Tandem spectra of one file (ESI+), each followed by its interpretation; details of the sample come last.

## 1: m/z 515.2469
70.0652 (100, C4H8N+), 302.1344 (55, C12H20N3O6+), 72.0807 (13, C4H10N+), 127.0866 (11, C6H11N2O+), 186.1236 (10, C8H16N3O2+), 155.0816 (8, C7H11N2O2+), 141.1023 (5, C7H13N2O+), 205.0820 (4), 169.0963 (4), 110.0714 (3), 214.1184 (3), 455.3798 (3), 210.9187 (3), 73.8984 (2)
Assignment: Likely formula C21H34N6O9 ([M+H]+, ion C21H35N6O9+). Estimated probability 0.99. Eluted at 3.1 min.
Candidates for C21H34N6O9 [M+H]+, with the chance of each: 21% CC(C)C(NC(=O)C(N)CC(N)=O)C(=O)N1CCCC1C(=O)NCC(=O)NC(CCC(=O)O)C(=O)O (in silico); 79% not listed

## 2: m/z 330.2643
76.0394 (100, C2H6NO2+), 312.2524 (28, C18H34NO3+ loss of H2O), 69.0700 (21, C5H9+), 83.0855 (16, C6H11+), 55.0545 (14, C4H7+), 97.1015 (13, C7H13+), 93.0699 (13, C7H9+), 95.0855 (12, C7H11+), 121.1015 (12, C9H13+), 67.0543 (9, C5H7+), 135.1170 (8, C10H15+), 219.2106 (8, C16H27+), 57.0700 (7, C4H9+), 107.0854 (7, C8H11+)
Assignment: C18H35NO4, [M+H]+: 3-hydroxyhexadecanoyl glycine or an isomer (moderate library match). CCCCCCCCCCCCCC(O)CC(=O)NCC(=O)O Branching and double-bond position are not determined by this spectrum. Eluted at 7.8 min.

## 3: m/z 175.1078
72.0807 (100, C4H10N+ valine immonium), 129.1020 (43, C6H13N2O+ loss of CH2O2), 118.0861 (42, C5H12NO2+ loss of C2H3NO), 70.0651 (7, C4H8N+), 133.9283 (5), 55.0545 (4, C4H7+), 53.9393 (4), 126.9551 (3), 133.9500 (3), 60.0557 (3), 116.0709 (3, C5H10NO2+ loss of C2H5NO), 151.9384 (3), 92.8999 (2), 87.0440 (2)
Assignment: [M+H]+, C7H14N2O3, CC(C)C(NC(=O)CN)C(=O)O, Gly-Val [level 2]. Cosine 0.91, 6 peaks. Eluted at 1.2 min.

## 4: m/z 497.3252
98.9844 (100, H4O4P+), 155.0106 (88, C3H8O5P+), 229.0476 (15, C6H14O7P+), 173.0209 (14, C3H10O6P+), 69.0702 (12, C5H9+), 57.0339 (9, C3H5O+), 97.1014 (9, C7H13+), 57.0702 (9, C4H9+), 83.0860 (7, C6H11+), 271.7606 (6), 242.9282 (6), 116.1261 (5), 55.0548 (5, C4H7+)
Assignment: [M+H]+ of LPG O-18:1, C24H49O8P. Estimated probability 0.93. Eluted at 8.3 min.

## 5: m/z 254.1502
195.1128 (100, C10H15N2O2+ loss of C2H5NO), 254.1508 (42, C12H20N3O3+ (precursor)), 70.0651 (13, C4H8N+), 167.1182 (12, C9H15N2O+ loss of C3H5NO2), 125.0715 (9, C6H9N2O+), 194.1289 (7, C10H16N3O+ loss of C2H4O2), 212.1394 (7, C10H18N3O2+ loss of C2H2O), 98.0601 (7, C5H8NO+), 210.8752 (5), 133.0649 (5, C9H9O+), 226.1230 (5), 148.0974 (5, C6H14NO3+), 107.0491 (4, C7H7O+), 79.9935 (4)
Assignment: Likely formula C12H19N3O3 ([M+H]+, ion C12H20N3O3+). Estimated probability 0.95. Eluted at 3.1 min.
Candidates for C12H19N3O3 [M+H]+, with the chance of each: 22% CC(=O)NCCCC1NC(=O)C2CCCN2C1=O (in silico); 78% not listed

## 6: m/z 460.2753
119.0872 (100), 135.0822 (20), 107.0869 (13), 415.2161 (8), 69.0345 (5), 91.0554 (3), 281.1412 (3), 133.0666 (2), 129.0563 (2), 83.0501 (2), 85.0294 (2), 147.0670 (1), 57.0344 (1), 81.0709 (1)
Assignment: No annotation. Eluted at 6.7 min.

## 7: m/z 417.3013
165.0913 (100, C10H13O2+), 399.2886 (23, C26H39O3+ loss of H2O), 205.1228 (20, C13H17O2+), 81.0700 (20, C6H9+), 417.3024 (16, C26H41O4+ (precursor)), 149.0962 (15, C10H13O+), 191.1061 (13, C12H15O2+), 177.0910 (12, C11H13O2+), 95.0857 (12, C7H11+), 109.1013 (11, C8H13+), 67.0544 (11, C5H7+), 55.0546 (10, C4H7+), 69.0701 (9, C5H9+), 121.1016 (9, C9H13+)
Assignment: Composition C26H41O4+; not identified further. Estimated probability 1.00. Eluted at 8.0 min.

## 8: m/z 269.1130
60.0446 (100, C2H6NO+), 182.0809 (96, C9H12NO3+ loss of C3H5NO2), 136.0757 (79, C8H10NO+ tyrosine immonium), 165.0548 (64, C9H9O3+), 223.1078 (42, C11H15N2O3+ loss of CH2O2), 269.1124 (38, C12H17N2O5+ (precursor)), 123.0441 (29, C7H7O2+), 119.0490 (23, C8H7O+), 110.0710 (19), 147.0439 (13, C9H7O2+), 251.1026 (13, C12H15N2O4+ loss of H2O), 91.0546 (7), 160.9131 (7), 87.0551 (6, C3H7N2O+)
Assignment: Putatively Ser-Tyr (C12H16N2O5, [M+H]+): C(c1ccc(O)cc1)C(NC(=O)C(N)CO)C(=O)O. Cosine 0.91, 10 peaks. Eluted at 1.2 min.

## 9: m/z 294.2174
138.0549 (100, C7H8NO2+), 206.1174 (46, C12H16NO2+ loss of C4H12N2), 72.0807 (42, C4H10N+), 294.2171 (35, C16H28N3O2+ (precursor)), 126.0549 (31, C6H8NO2+), 186.0758 (25), 107.0490 (22, C7H7O+), 168.0654 (21), 144.0655 (21), 276.1071 (17), 96.0443 (16, C5H6NO+), 84.0443 (16, C4H6NO+), 277.1907 (15, C16H25N2O2+ loss of NH3), 98.0599 (7, C5H8NO+)
Assignment: Likely formula C16H27N3O2 ([M+H]+, ion C16H28N3O2+). Estimated probability 0.92. Eluted at 1.1 min.
Candidates for C16H27N3O2 [M+H]+, with the chance of each: 17% NCCCCNCCCNC(=O)CCc1ccc(O)cc1 (in silico); 5% NCCCNCCCCNC(=O)CCc1ccc(O)cc1 (in silico); 78% not listed

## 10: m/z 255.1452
238.1184 (100, C11H16N3O3+ loss of NH3), 195.1128 (99, C10H15N2O2+ loss of CH4N2O), 70.0651 (40, C4H8N+), 167.1178 (23, C9H15N2O+ loss of C2H4N2O2), 125.0712 (15, C6H9N2O+), 98.0600 (10, C5H8NO+), 238.1401 (10), 213.9223 (9), 67.0542 (9, C5H7+), 57.0701 (8, C4H9+), 147.0439 (7, C9H7O2+), 55.9346 (7), 231.9318 (6), 252.2586 (6)
Assignment: Likely formula C11H18N4O3 ([M+H]+, ion C11H19N4O3+). Estimated probability 0.80. Eluted at 2.0 min.
Candidates for C11H18N4O3 [M+H]+, with the chance of each: 20% NC(=O)NCCCC1NC(=O)C2CCCN2C1=O (in silico); 80% not listed

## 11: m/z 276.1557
138.0549 (100, C7H8NO2+), 86.0963 (76, C5H12N+), 126.0549 (29, C6H8NO2+), 144.0655 (23, C6H10NO3+), 84.0444 (22, C4H6NO+), 168.0655 (22, C8H10NO3+), 72.0807 (19, C4H10N+), 186.0756 (16, C8H12NO4+ loss of C3H10N2O), 96.0442 (16, C5H6NO+), 173.1284 (15, C8H17N2O2+), 129.1017 (15, C6H13N2O+), 171.1124 (12, C8H15N2O2+), 98.0600 (10, C5H8NO+), 60.0445 (9, C2H6NO+)
Assignment: Likely formula C11H21N3O5 ([M+H]+, ion C11H22N3O5+). Estimated probability 0.97. Eluted at 1.1 min.
Candidates for C11H21N3O5 [M+H]+, with the chance of each: 9% Gly-Ile-Ser, CCC(C)C(NC(=O)CN)C(=O)NC(CO)C(=O)O; 3% Gly-Val-Thr, CC(C)C(NC(=O)CN)C(=O)NC(C(=O)O)C(C)O; 3% Gly-Leu-Ser, CC(C)CC(NC(=O)CN)C(=O)NC(CO)C(=O)O; 85% not listed

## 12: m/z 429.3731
149.0963 (100, C10H13O+), 151.0755 (18, C9H11O2+), 191.1068 (11, C12H15O2+), 177.0911 (9, C11H13O2+), 81.0699 (8, C6H9+), 95.0856 (7, C7H11+), 205.1223 (6, C13H17O2+), 69.0700 (5, C5H9+), 121.1012 (4, C9H13+), 93.0700 (4), 109.1013 (3), 67.0544 (3), 189.1281 (2), 135.0806 (2)
Assignment: Composition C29H49O2+; not identified further. Likely class: Prenol lipids. Estimated probability 0.99. Eluted at 7.8 min.

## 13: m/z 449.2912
177.0550 (100, C10H9O3+), 145.0287 (46, C9H5O2+), 117.0335 (17, C8H5O+), 89.0385 (6, C7H5+), 149.0602 (6, C9H9O2+), 57.0704 (3), 93.0705 (3), 71.0855 (3), 432.7594 (2), 89.0598 (2), 194.7840 (2), 153.0546 (2), 182.0974 (2), 361.7516 (2)
Assignment: Likely formula C26H40O6 ([M+H]+, ion C26H41O6+). Estimated probability 0.99. Eluted at 8.2 min.
Candidates for C26H40O6 [M+H]+, with the chance of each: 48% 16-feruloyloxypalmitic acid, COc1cc(C=CC(=O)OCCCCCCCCCCCCCCCC(=O)O)ccc1O; 3% COC(=O)CCCCCCCCCCCCCCOC(=O)C=Cc1ccc(O)c(OC)c1 (in silico); 49% not listed

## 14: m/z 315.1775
70.0651 (100, C4H8N+), 315.1765 (84, C12H23N6O4+ (precursor)), 203.1279 (42), 272.1712 (32, C11H22N5O3+ loss of HNCO), 116.0704 (32, C5H10NO2+), 298.1498 (23, C12H20N5O4+ loss of NH3), 139.1115 (22), 121.1010 (21), 175.1189 (19, C6H15N4O2+), 112.0871 (19, C5H10N3+), 239.1028 (19), 93.0699 (17, C7H9+), 81.0699 (15, C6H9+), 259.1903 (14)
Assignment: Likely formula C12H22N6O4 ([M+H]+, ion C12H23N6O4+). Estimated probability 0.98. Eluted at 1.1 min.

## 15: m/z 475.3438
165.0915 (100, C10H13O2+), 81.0702 (27, C6H9+), 205.1228 (22, C13H17O2+), 475.3412 (19, C29H47O5+ (precursor)), 95.0857 (18, C7H11+), 109.1016 (17, C8H13+), 137.0967 (12, C9H13O+), 149.0965 (12, C10H13O+), 429.3365 (11, C28H45O3+ loss of CH2O2), 93.0701 (10, C7H9+), 163.1124 (10, C11H15O+), 55.0546 (9, C4H7+), 177.0913 (9, C11H13O2+), 203.1074 (9, C13H15O2+)
Assignment: Composition C29H47O5+; not identified further. Estimated probability 0.99. Eluted at 8.1 min.

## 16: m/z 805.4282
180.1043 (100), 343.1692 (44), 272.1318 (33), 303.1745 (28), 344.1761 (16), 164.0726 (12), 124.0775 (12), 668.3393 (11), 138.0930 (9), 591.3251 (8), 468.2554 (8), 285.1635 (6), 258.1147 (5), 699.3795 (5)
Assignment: No annotation. Eluted at 5.2 min.

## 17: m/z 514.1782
315.0904 (100), 193.0522 (50), 123.0457 (40, C4H8FO3+), 135.0462 (5, C5H8FO3+), 255.0683 (3), 297.0800 (2), 134.0381 (2), 107.0505 (2), 316.0970 (2), 93.0712 (2), 136.0534 (2), 126.0237 (2), 135.1191 (1), 269.0842 (1)
Assignment: Level 4: C18H26F3N5O9 | [M+H]+. Eluted at 5.2 min.

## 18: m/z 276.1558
173.1284 (100, C8H17N2O2+), 86.0963 (99, C5H12N+), 60.0445 (38, C2H6NO+), 201.1238 (37, C9H17N2O3+ loss of C2H5NO2), 128.1072 (23, C7H14NO+), 138.0548 (14, C7H8NO2+), 84.0806 (13, C5H10N+), 126.0912 (10, C7H12NO+), 87.0550 (9, C3H7N2O+), 231.1327 (9, C10H19N2O4+ loss of CH3NO), 56.0497 (7, C3H6N+), 189.1249 (7), 68.0089 (6), 66.9982 (6)
Assignment: Likely formula C11H21N3O5 ([M+H]+, ion C11H22N3O5+). Likely class: Carboxylic acids and derivatives. Estimated probability 0.96. Eluted at 1.6 min.
Candidates for C11H21N3O5 [M+H]+, with the chance of each: 15% Ser-Ile-Gly, CCC(C)C(NC(=O)C(N)CO)C(=O)NCC(=O)O; 3% Ser-Leu-Gly, CC(C)CC(NC(=O)C(N)CO)C(=O)NCC(=O)O; 82% not listed

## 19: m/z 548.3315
415.3264 (100, C24H47O3S+), 397.3153 (93, C24H45O2S+), 468.3741 (69), 379.3027 (30, C24H43OS+), 145.1031 (24), 81.0708 (23, C6H9+), 109.1025 (23), 95.0869 (20), 119.0873 (19), 107.0865 (19, C8H11+), 105.0711 (18, C8H9+), 159.1188 (16), 67.0553 (16, C5H7+), 133.1030 (14)
Assignment: Likely formula C27H46O8S ([M+NH4]+, ion C27H50NO8S+). Estimated probability 0.97. Eluted at 5.7 min.

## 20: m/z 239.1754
239.1752 (100, C13H23N2O2+ (precursor)), 123.1168 (60, C9H15+), 166.0862 (46, C9H12NO2+ loss of C4H11N), 81.0699 (19, C6H9+), 89.0595 (4), 183.0812 (4), 95.0853 (4, C7H11+), 57.0702 (4, C4H9+), 67.0542 (4, C5H7+), 121.0644 (3, C8H9O+), 148.0743 (3), 58.0655 (3, C3H8N+), 51.0630 (3)
Assignment: Likely formula C13H22N2O2 ([M+H]+, ion C13H23N2O2+). Estimated probability 0.98. Eluted at 2.3 min.
Candidates for C13H22N2O2 [M+H]+, with the chance of each: 49% 1-(2,2,6,6-tetramethylpiperidin-4-yl)pyrrolidine-2,5-dione, CC1(C)CC(N2C(=O)CCC2=O)CC(C)(C)N1; 12% 1-(2,2,6,6-tetramethylpiperidin-4-yl)pyrrolidine-2,4-dione, CC1(C)CC(N2CC(=O)CC2=O)CC(C)(C)N1; 4% 3-(2,2,6,6-tetramethylpiperidin-4-yl)pyrrolidine-2,5-dione, CC1(C)CC(C2CC(=O)NC2=O)CC(C)(C)N1; 35% not listed

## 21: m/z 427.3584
165.0915 (100, C10H13O2+), 149.0963 (29, C10H13O+), 205.1228 (11, C13H17O2+), 81.0701 (10, C6H9+), 137.0964 (7, C9H13O+), 109.1013 (7, C8H13+), 121.1016 (6, C9H13+), 93.0701 (6, C7H9+), 67.0543 (6, C5H7+), 95.0857 (5, C7H11+), 55.0546 (4), 69.0701 (4), 427.3612 (3, C29H47O2+ (precursor)), 262.8388 (3)
Assignment: Composition C29H47O2+; not identified further. Likely class: Prenol lipids. Estimated probability 1.00. Eluted at 8.1 min.
Candidates for C29H46O2 [M+H]+, with the chance of each: 46% CC(C)=CCCC(C)=CCCC(C)CCCC1(C)CCc2c(C)c(O)c(C)c(C)c2O1; 6% CC(C)=CCCC(C)=CCCC(C)=CCCC(C)CCc1c(C)c(O)c(C)c(C)c1O; 48% not listed

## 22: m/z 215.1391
116.0705 (100, C5H10NO2+ loss of C5H9NO), 72.0807 (88, C4H10N+ valine immonium), 70.0651 (29, C4H8N+ pyrrolinium (proline/pyrrolidine immonium)), 215.1389 (15, C10H19N2O3+ (precursor)), 55.0544 (6, C4H7+), 74.0965 (6), 169.0611 (5), 133.1015 (5), 134.8658 (4), 58.9941 (4), 83.9807 (4), 86.0149 (3), 60.0337 (3), 53.9836 (3)
Assignment: Neutral formula C10H18N2O3 ([M+H]+); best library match Valylproline, SMILES C(=O)(O)C1CCCN1C(=O)C(N)C(C)C. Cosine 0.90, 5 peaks. Eluted at 1.4 min.

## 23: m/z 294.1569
97.0648 (100, C6H9O+), 85.0285 (56, C4H5O2+), 79.0543 (42, C6H7+), 145.0495 (24, C6H9O4+), 120.0807 (18), 97.0286 (14, C5H5O2+), 83.0604 (14), 127.0388 (14, C6H7O3+), 276.1329 (12), 277.1176 (11), 69.0335 (10, C4H5O+), 84.0443 (8), 166.0867 (8, C9H12NO2+), 208.8836 (7)
Assignment: Likely formula C12H20O7 ([M+NH4]+, ion C12H24NO7+). Estimated probability 0.96. Eluted at 2.9 min.
Candidates for C12H20O7 [M+NH4]+, with the chance of each: 7% O=C1CCC(OC2OC(CO)C(O)C(O)C2O)CC1; 6% OCC1OC(OC2CC=CCC2O)C(O)C(O)C1O (in silico); 87% not listed

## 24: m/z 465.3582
151.0758 (100, C9H11O2+), 149.0965 (44, C10H13O+), 191.1073 (13, C12H15O2+), 152.0790 (11), 465.3536 (10, C28H49O5+ (precursor)), 95.0857 (9, C7H11+), 150.0678 (9), 123.0811 (8, C8H11O+), 429.3333 (5), 446.3399 (5), 447.3414 (5), 150.1000 (5), 81.0700 (4, C6H9+), 389.3028 (4, C25H41O3+ loss of C3H8O2)
Assignment: Likely formula C28H48O5 ([M+H]+, ion C28H49O5+). Estimated probability 0.90. Eluted at 7.9 min.
Candidates for C28H48O5 [M+H]+, with the chance of each: 13% Cc1c(O)cc2c(c1C)OC(C)(CCCC(C)CCCC(C)(O)CCC(O)C(C)(C)O)CC2 (in silico); 3% Cc1cc(O)c(C)c(CCC(C)(O)CCCC(C)CCCC(C)CCCC(C)C(=O)O)c1O (in silico); 84% not listed

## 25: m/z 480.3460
480.3456 (100, C24H51NO6P+ (precursor)), 104.1072 (82, C5H14NO+), 86.0966 (63, C5H12N+), 125.0002 (41, C2H6O4P+), 184.0738 (27, C5H15NO4P+), 60.0811 (14, C3H10N+), 181.0264 (11, C5H10O5P+), 71.0732 (8), 240.0998 (8, C8H19NO5P+), 98.9844 (6, H4O4P+), 57.0338 (2), 69.0702 (2), 81.0701 (2), 83.0856 (2)
Assignment: Composition C24H51NO6P+; not identified further. Estimated probability 1.00. Eluted at 7.9 min.

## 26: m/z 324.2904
264.2692 (100, C18H34N+ loss of C2H4O2), 62.0604 (98, C2H8NO+), 67.0544 (27, C5H7+), 324.2900 (21, C20H38NO2+ (precursor)), 82.0652 (18, C5H8N+), 95.0857 (16, C7H11+), 79.0546 (16, C6H7+), 81.0701 (15, C6H9+), 306.2796 (11, C20H36NO+ loss of H2O), 69.0699 (10, C5H9+), 109.1014 (10, C8H13+), 93.0702 (9, C7H9+), 114.0837 (8), 261.2872 (8)
Assignment: Fragments are those of a N-acylethanolamine. Mass fits NAE 18:2, C20H37NO2, as [M+H]+. Eluted at 8.1 min.

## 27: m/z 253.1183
182.0812 (100, C9H12NO3+ loss of C3H5NO), 136.0757 (86, C8H10NO+), 165.0544 (37, C9H9O3+ loss of C3H8N2O), 123.0438 (27, C7H7O2+), 253.1174 (17, C12H17N2O4+ (precursor)), 120.0805 (16, C8H10N+), 119.0489 (15, C8H7O+), 207.1136 (13, C11H15N2O2+ loss of CH2O2), 147.0763 (11, C5H11N2O3+), 147.0437 (9, C9H7O2+), 57.0700 (5, C4H9+), 197.1170 (5, C11H17O3+ loss of CN2O)
Assignment: Likely formula C12H16N2O4 ([M+H]+, ion C12H17N2O4+). Estimated probability 0.99. Eluted at 1.2 min.
Candidates for C12H16N2O4 [M+H]+, with the chance of each: 50% CC(N)C(=O)NC(Cc1ccc(O)cc1)C(=O)O; 3% CNCC(=O)NC(Cc1ccc(O)cc1)C(=O)O; 47% not listed

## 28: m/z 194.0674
166.0722 (100, C6H8N5O+ loss of CO), 194.0674 (53, C7H8N5O2+ (precursor)), 135.0439 (39, C6H5N3O+•), 167.0562 (33, C6H7N4O2+ loss of HCN), 149.0462 (24, C6H5N4O+ loss of CH3NO), 107.0491 (11, C5H5N3+•), 120.0807 (9), 58.0654 (8), 170.9726 (7), 110.0348 (7, C4H4N3O+ loss of C3H4N2O), 142.9777 (5), 82.9328 (5), 50.9326 (4)
Assignment: Likely formula C7H7N5O2 ([M+H]+, ion C7H8N5O2+). Estimated probability 0.93. Eluted at 1.4 min.
Candidates for C7H7N5O2 [M+H]+, with the chance of each: 11% Cn1c(NC=O)nc2nc[nH]c2c1=O (in silico); 6% N-(9-methyl-6-oxo-1H-purin-2-yl)formamide, Cn1cnc2c(=O)[nH]c(NC=O)nc21; 5% CN(C=O)c1nc2nc[nH]c2c(=O)[nH]1 (in silico); 78% not listed

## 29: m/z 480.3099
104.1072 (100, C5H14NO+), 86.0966 (89, C5H12N+), 125.0002 (56, C2H6O4P+), 184.0738 (32, C5H15NO4P+), 60.0811 (19, C3H10N+), 181.0265 (14, C5H10O5P+), 71.0732 (12), 339.2900 (11, C21H39O3+), 240.0996 (8, C8H19NO5P+), 98.9844 (8, H4O4P+), 62.0604 (4), 69.0701 (3), 57.0338 (3), 55.0546 (3)
Assignment: Composition C23H47NO7P+; not identified further. Estimated probability 1.00. Eluted at 7.9 min.

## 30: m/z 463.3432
167.0706 (100, C9H11O3+), 165.0915 (83, C10H13O2+), 151.0757 (80, C9H11O2+), 445.3299 (56, C28H45O4+ loss of H2O), 95.0857 (35, C7H11+), 81.0700 (35, C6H9+), 427.3191 (30, C28H43O3+ loss of 2 H2O), 69.0701 (28, C5H9+), 109.1015 (25, C8H13+), 189.0911 (13, C12H13O2+), 137.1325 (12, C10H17+), 191.1072 (12, C12H15O2+), 67.0544 (11, C5H7+), 463.3369 (11, C28H47O5+ (precursor))
Assignment: Composition C28H47O5+; not identified further. Likely class: Prenol lipids. Estimated probability 0.99. Eluted at 8.2 min.

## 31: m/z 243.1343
86.0964 (100, C5H12N+), 84.0445 (67, C4H6NO+), 132.1021 (41, C6H14NO2+), 197.1284 (33, C10H17N2O2+ loss of CH2O2), 243.1348 (18, C11H19N2O4+ (precursor)), 113.0598 (9, C6H9O2+), 169.0503 (5, C8H9O4+ loss of C3H10N2), 215.0277 (5), 69.0693 (4, C5H9+), 236.1393 (4), 57.0703 (4)
Assignment: Composition C11H19N2O4+; not identified further. Estimated probability 1.00. Eluted at 2.9 min.

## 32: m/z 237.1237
120.0809 (100, C8H10N+), 166.0864 (84, C9H12NO2+ loss of C3H5NO), 237.1237 (11, C12H17N2O3+ (precursor)), 191.1187 (7, C11H15N2O+ loss of CH2O2), 86.0965 (3), 149.0599 (3), 131.0490 (2), 103.0538 (2), 72.0810 (2), 199.1064 (1), 233.0617 (1), 59.0332 (1), 66.0896 (1), 53.0701 (1)
Assignment: Likely formula C12H16N2O3 ([M+H]+, ion C12H17N2O3+). Estimated probability 1.00. Eluted at 3.1 min.
Candidates for C12H16N2O3 [M+H]+, with the chance of each: 31% Ala-phe, CC(N)C(=O)NC(Cc1ccccc1)C(=O)O; 69% not listed

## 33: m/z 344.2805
76.0395 (100, C2H6NO2+), 326.2690 (36, C19H36NO3+ loss of H2O), 69.0701 (19, C5H9+), 55.0546 (17, C4H7+), 83.0857 (16, C6H11+), 81.0701 (14, C6H9+), 97.1012 (13, C7H13+), 95.0858 (11, C7H11+), 121.1015 (10, C9H13+), 67.0544 (8, C5H7+), 135.1169 (7, C10H15+), 93.0700 (7, C7H9+), 57.0702 (7, C4H9+), 109.1011 (7, C8H13+)
Assignment: Composition C19H38NO4+; not identified further. Estimated probability 1.00. Eluted at 8.1 min.

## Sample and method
Species: Mus musculus
Acquired on: Q Exactive
Data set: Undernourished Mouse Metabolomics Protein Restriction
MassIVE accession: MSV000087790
